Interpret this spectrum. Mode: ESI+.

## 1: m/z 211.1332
95.0491, 7 [C6H7O+]; 95.0855, 8 [C7H11+]; 99.0442, 10 [C5H7O2+]; 105.0336, 100 [C7H5O+]; 133.1012, 6 [C10H13+ loss of C2H6O3]; 151.1121, 8 [C10H15O+ loss of C2H4O2]; 175.1121, 6 [C12H15O+ loss of 2 H2O]; 179.0020, 13; 193.1228, 7 [C12H17O2+ loss of H2O]; 197.0122, 48
ID: Likely formula C12H18O3 ([M+H]+, ion C12H19O3+). Observed at 5.5 min.

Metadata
Sample origin: Homo sapiens
MS platform: Q Exactive
Study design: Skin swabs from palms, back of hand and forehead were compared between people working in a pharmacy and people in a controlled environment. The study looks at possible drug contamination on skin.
Material: skin swab
Data set: Pharm vs Control Skin study
Keywords: Skin, Metabolomics, Drugs
